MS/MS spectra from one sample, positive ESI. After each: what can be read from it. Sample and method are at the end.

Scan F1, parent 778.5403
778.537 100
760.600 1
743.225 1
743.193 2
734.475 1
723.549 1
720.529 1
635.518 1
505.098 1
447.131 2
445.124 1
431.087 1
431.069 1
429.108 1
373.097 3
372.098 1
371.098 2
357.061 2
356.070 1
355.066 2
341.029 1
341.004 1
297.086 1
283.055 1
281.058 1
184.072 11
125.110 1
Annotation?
PC 36:6, C44H76NO8P, [M+H]+; phosphatidylcholine by its class-specific fragments. Only the total of carbons and double bonds is known. Eluted at 5.4 min.

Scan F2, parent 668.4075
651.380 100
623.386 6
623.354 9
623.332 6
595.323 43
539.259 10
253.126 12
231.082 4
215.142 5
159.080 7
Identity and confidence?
Unknown. Eluted at 5.4 min.

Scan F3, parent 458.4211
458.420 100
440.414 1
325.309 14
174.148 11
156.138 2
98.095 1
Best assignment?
Peaks explained: 325.309 C21H41O2+, 174.148 C9H20NO2+. Ion C27H56NO4+, likely [M+H]+ of C27H55NO4; structure open. Confidence 0.94. Eluted at 5.0 min.
Possible structures for C27H55NO4 [M+H]+ (probability): CCCCCCCCCCCCCCCCCC(=O)OC(C)CN(CC(C)O)CC(C)O (in silico) 10% | not listed 90%

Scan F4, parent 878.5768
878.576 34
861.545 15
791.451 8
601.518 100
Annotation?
Fragment formulas: 861.545 C45H82O13P+, 601.518 C39H69O4+. Lipid: PI 36:3 (C45H81O13P, [M+NH4]+). Eluted at 5.4 min.

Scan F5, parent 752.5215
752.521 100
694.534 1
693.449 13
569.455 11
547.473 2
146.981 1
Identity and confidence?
Assigned ions: 693.449 C37H67NaO8P+, 146.981 C2H5NaO4P+. Ion C40H76NNaO8P+, likely [M+Na]+ of C40H76NO8P; structure open. Class: Glycerophospholipids. Confidence 0.98. Eluted at 5.8 min.

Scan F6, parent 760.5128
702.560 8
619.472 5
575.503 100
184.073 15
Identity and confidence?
[M+H]+ of PS 34:2, C40H74NO10P (rule-based lipid annotation). Only the total of carbons and double bonds is known. Eluted at 5.3 min.

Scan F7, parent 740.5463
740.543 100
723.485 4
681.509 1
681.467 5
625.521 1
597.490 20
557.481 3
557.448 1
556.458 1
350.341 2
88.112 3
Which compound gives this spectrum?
No annotation. Eluted at 5.2 min.

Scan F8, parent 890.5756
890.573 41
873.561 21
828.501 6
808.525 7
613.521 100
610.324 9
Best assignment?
Peaks explained: 828.501 C43H75NO12P+, 613.521 C40H69O4+. Fragments are those of a phosphatidylinositol. Mass fits PI 37:4, C46H81O13P, as [M+NH4]+. Only the total of carbons and double bonds is known. Eluted at 5.6 min.

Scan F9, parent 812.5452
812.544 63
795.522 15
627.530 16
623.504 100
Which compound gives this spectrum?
[M+NH4]+ of PG 38:6, C44H75O10P (rule-based lipid annotation). Sum composition; the individual chains are not resolved. Eluted at 5.3 min.

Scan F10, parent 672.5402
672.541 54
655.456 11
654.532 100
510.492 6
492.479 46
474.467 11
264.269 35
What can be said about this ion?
Main product ions: 654.532 C38H72NO7+, 492.479 C32H62NO2+, 264.269 C18H34N+. Fragments are those of a hexosylceramide. Mass fits HexCer 18:1;O2/14:0, C38H73NO8, as [M+H]+. Double-bond positions are not determined. Eluted at 5.5 min.

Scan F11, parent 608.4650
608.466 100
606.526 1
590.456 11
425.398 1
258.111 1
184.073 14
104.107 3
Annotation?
Fragment formulas: 590.456 C32H65NO6P+, 184.073 C5H15NO4P+. [M+H]+ of LPC 24:0, C32H66NO7P (rule-based lipid annotation). Eluted at 5.3 min.

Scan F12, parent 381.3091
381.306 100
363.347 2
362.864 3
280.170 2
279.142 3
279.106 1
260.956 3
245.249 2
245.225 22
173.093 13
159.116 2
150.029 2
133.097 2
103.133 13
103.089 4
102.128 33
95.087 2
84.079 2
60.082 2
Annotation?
No confident match or formula. Eluted at 5.1 min.

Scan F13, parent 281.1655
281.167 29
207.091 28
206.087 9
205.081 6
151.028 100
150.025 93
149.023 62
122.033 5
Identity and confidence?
Unknown. Eluted at 5.1 min.

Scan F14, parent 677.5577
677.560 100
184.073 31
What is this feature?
SM 32:0;O2, C37H77N2O6P, [M+H]+; sphingomyelin by its class-specific fragments. Sum composition; the individual chains are not resolved. Eluted at 5.5 min.

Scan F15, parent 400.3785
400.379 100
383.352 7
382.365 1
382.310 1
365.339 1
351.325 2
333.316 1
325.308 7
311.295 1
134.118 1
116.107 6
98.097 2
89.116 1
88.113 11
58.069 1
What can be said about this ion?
Assigned ions: 383.352 C24H47O3+, 325.308 C21H41O2+, 116.107 C6H14NO+, 88.113 C5H14N+. Ion C24H50NO3+, likely [M+H]+ of C24H49NO3; structure open. Class: Fatty Acyls. Confidence 0.92. Eluted at 4.5 min.

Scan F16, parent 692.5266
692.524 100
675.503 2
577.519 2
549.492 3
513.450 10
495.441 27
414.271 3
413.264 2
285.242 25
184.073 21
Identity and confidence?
Fragment formulas: 513.450 C31H61O5+, 495.441 C31H59O4+, 413.264 C19H42O7P+, 285.242 C17H33O3+, 184.073 C5H15NO4P+. Fragments are those of a phosphatidylcholine. Mass fits PC 29:0, C37H74NO8P, as [M+H]+. Sum composition; the individual chains are not resolved. Eluted at 5.8 min.

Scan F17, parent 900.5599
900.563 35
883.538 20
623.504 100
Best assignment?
Lipid: PI 38:6 (C47H79O13P, [M+NH4]+). Eluted at 5.2 min.

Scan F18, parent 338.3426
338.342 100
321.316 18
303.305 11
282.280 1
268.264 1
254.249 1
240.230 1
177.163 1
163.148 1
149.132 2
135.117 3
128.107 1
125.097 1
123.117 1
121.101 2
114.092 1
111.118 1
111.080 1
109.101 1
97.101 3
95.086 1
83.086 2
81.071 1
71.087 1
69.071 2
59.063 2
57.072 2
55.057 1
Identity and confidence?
Peaks explained: 321.316 C22H41O+, 303.305 C22H39+, 149.132 C11H17+, 135.117 C10H15+, 97.101 C7H13+, 83.086 C6H11+. The ion is C22H44NO+. Confidence 1.00. Eluted at 4.6 min.

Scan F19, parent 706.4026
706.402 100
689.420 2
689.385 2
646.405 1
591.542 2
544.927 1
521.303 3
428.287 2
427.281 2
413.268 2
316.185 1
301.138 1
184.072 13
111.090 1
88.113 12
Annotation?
Unassigned. Eluted at 4.3 min.

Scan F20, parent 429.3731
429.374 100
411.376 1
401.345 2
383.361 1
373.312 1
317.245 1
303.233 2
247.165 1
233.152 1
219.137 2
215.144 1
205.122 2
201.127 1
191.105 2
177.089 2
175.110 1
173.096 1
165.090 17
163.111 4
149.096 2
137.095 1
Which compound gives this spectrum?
Fragments: 205.122 C13H17O2+, 165.090 C10H13O2+, 163.111 C11H15O+. The ion is C29H49O2+. Confidence 0.98. Eluted at 5.5 min.
Possible structures for C29H48O2 [M+H]+ (probability): Cc1c(C)c2c(c(C)c1O)CCC(C)(C=CCC(C)CCCC(C)CCCC(C)C)O2 26% | not listed 74%

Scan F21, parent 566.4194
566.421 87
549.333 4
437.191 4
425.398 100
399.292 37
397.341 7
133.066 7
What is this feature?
Assigned ions: 425.398 C27H53O3+, 133.066 C9H9O+. Level 3: LPE 24:0 | C29H60NO7P | [M+H]+. Eluted at 5.1 min.

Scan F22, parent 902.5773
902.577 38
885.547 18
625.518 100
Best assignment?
PI 38:5, C47H81O13P, [M+NH4]+; phosphatidylinositol by its class-specific fragments. Eluted at 5.4 min.

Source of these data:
Source: Mus musculus
Strain: C57BL/6
Material: sciatic nerve
Treatment: high-fat diet plus streptozotocin
Time: 16 weeks of age
Project: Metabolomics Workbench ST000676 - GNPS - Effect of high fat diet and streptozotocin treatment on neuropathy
